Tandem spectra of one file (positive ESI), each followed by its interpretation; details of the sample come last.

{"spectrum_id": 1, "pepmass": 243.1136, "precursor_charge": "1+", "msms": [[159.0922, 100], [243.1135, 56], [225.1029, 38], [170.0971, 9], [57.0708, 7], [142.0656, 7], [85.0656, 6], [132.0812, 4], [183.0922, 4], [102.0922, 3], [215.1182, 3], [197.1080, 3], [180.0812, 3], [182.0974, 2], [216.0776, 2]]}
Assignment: Composition C14H15N2O2+; not identified further. Class: Indoles and derivatives. Estimated probability 0.99. RT = 10.7 min

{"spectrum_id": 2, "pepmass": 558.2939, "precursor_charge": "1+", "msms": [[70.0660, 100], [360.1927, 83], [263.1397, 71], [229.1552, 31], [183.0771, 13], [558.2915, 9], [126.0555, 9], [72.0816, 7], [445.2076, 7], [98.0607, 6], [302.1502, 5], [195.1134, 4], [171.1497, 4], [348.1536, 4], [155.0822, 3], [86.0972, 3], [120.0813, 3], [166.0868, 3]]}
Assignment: Assigned ions: 360.1927 C19H26N3O4+, 263.1397 C14H19N2O3+, 229.1552 C11H21N2O3+, 70.0660 C4H8N+. Likely formula C28H39N5O7 ([M+H]+, ion C28H40N5O7+). Estimated probability 0.98. RT = 10.8 min

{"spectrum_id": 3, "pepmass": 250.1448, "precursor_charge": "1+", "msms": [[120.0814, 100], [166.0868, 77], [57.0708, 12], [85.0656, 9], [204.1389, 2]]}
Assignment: Main product ions: 166.0868 C9H12NO2+, 120.0814 C8H10N+, 85.0656 C5H9O+, 57.0708 C4H9+. Composition C14H20NO3+; not identified further. Class: Carboxylic acids and derivatives. Estimated probability 1.00. RT = 10.9 min

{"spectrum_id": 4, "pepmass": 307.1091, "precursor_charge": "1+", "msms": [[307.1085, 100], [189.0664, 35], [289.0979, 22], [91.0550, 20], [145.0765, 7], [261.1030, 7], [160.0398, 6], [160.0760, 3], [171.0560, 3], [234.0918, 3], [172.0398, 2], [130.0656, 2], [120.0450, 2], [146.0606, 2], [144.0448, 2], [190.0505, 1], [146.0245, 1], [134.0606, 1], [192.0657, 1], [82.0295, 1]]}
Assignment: Assigned ions: 289.0979 C18H13N2O2+, 189.0664 C10H9N2O2+, 145.0765 C9H9N2+, 91.0550 C7H7+. Likely formula C18H14N2O3 ([M+H]+, ion C18H15N2O3+). Estimated probability 0.83. RT = 10.9 min.
Possible structures for C18H14N2O3 [M+H]+ (probability): N-[3-(2,5-dioxopyrrol-1-yl)phenyl]-2-phenylacetamide, O=C(Cc1ccccc1)Nc1cccc(N2C(=O)C=CC2=O)c1: 0.14; not listed: 0.86

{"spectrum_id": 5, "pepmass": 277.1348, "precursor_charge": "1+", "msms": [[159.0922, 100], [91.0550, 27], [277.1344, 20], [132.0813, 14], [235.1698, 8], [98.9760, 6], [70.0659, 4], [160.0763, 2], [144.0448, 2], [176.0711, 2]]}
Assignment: Fragments: 159.0922 C10H11N2+, 91.0550 C7H7+. Composition C18H17N2O+; not identified further. Estimated probability 0.99. RT = 10.9 min

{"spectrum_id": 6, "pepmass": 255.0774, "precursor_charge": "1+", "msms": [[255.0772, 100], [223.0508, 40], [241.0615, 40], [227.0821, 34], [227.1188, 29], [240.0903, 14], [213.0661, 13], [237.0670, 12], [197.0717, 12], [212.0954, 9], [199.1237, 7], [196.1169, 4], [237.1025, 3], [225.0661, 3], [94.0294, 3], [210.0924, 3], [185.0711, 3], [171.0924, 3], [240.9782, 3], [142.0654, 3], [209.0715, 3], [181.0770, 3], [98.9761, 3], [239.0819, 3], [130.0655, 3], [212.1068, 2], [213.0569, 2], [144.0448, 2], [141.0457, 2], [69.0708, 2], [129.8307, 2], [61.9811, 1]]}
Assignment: Assigned ions: 241.0615 C13H9N2O3+, 223.0508 C13H7N2O2+. Composition C14H11N2O3+; not identified further. Estimated probability 0.96. RT = 11.0 min

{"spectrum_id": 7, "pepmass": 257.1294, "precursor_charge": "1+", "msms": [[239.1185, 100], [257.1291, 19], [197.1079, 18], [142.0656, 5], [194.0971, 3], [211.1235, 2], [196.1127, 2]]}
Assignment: Fragment formulas: 239.1185 C15H15N2O+, 197.1079 C13H13N2+, 142.0656 C10H8N+. Composition C15H17N2O2+; not identified further. Estimated probability 1.00. RT = 11.0 min

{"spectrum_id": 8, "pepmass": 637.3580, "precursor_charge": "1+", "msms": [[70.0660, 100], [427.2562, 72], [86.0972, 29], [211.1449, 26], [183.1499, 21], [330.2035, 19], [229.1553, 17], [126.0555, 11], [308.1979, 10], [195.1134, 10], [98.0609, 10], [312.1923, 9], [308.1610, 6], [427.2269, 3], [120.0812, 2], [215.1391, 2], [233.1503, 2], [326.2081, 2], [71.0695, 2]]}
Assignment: Main product ions: 427.2562 C20H35N4O6+, 330.2035 C15H28N3O5+, 211.1449 C11H19N2O2+, 183.1499 C10H19N2O+, 86.0972 C5H12N+, 70.0660 C4H8N+. Likely formula C30H48N6O9 ([M+H]+, ion C30H49N6O9+). Class: Polypeptides. Estimated probability 0.92. RT = 11.0 min.
Possible structures for C30H48N6O9 [M+H]+ (probability): CCC(C)C(NC(=O)C1CCCN1C(=O)C1CCCN1C(=O)C(NC(=O)C1CCC(=O)N1)C(C)C)C(=O)NC(C(=O)O)C(C)O (in silico): 0.07; CC(C)CC(NC(=O)C1CCCN1C(=O)C1CCCN1C(=O)C(NC(=O)C1CCC(=O)N1)C(C)C)C(=O)NC(C(=O)O)C(C)O (in silico): 0.07; not listed: 0.86

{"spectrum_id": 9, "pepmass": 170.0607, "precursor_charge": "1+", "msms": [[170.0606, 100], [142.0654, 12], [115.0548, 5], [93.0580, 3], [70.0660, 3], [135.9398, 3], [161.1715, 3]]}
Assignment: Assigned ions: 142.0654 C10H8N+, 115.0548 C9H7+. Composition C11H8NO+; not identified further. Estimated probability 1.00. RT = 11.1 min.
Possible structures for C11H9NO2 [M+H-H2O]+ (probability): Indoleacrylic acid, O=C(O)C=Cc1c[nH]c2ccccc12: 0.26; 3-amino-2-naphthoic acid, Nc1cc2ccccc2cc1C(=O)O: 0.05; not listed: 0.69

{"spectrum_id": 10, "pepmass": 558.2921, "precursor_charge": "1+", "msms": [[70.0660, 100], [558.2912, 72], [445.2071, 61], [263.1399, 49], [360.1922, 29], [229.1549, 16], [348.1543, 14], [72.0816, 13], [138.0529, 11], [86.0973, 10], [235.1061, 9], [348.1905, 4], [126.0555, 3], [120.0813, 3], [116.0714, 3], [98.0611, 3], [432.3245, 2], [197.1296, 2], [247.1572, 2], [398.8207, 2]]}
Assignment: Peaks explained: 360.1922 C19H26N3O4+, 263.1399 C14H19N2O3+, 229.1549 C11H21N2O3+, 86.0973 C5H12N+, 72.0816 C4H10N+, 70.0660 C4H8N+. Likely formula C28H39N5O7 ([M+H]+, ion C28H40N5O7+). Estimated probability 0.93. RT = 11.1 min

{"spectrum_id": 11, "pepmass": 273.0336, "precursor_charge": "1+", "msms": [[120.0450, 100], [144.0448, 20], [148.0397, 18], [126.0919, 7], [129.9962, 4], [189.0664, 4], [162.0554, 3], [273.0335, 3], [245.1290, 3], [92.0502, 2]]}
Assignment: Fragment formulas: 148.0397 C8H6NO2+, 144.0448 C9H6NO+, 129.9962 C4H4NO2S+, 120.0450 C7H6NO+. Composition C13H9N2O3S+; not identified further. Estimated probability 0.96. RT = 11.2 min

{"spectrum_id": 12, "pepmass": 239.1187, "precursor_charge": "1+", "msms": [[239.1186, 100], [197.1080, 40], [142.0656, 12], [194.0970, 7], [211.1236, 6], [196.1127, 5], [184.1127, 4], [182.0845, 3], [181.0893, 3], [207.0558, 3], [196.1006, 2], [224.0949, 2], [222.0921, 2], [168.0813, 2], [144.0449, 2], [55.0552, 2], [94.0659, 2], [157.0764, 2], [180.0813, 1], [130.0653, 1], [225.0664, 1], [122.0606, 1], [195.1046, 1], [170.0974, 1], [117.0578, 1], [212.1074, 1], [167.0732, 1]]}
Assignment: Assigned ions: 211.1236 C14H15N2+, 197.1080 C13H13N2+, 194.0970 C14H12N+, 142.0656 C10H8N+. Composition C15H15N2O+; not identified further. Class: Indoles and derivatives. Estimated probability 1.00. RT = 11.3 min

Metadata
Source: Pseudomonas plecoglossicida
Mass spectrometer: Q Exactive
Preparation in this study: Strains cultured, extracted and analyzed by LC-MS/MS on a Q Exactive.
Run details: strain: YNA158
Dataset: Tiny Earth JGI strains Batch 1
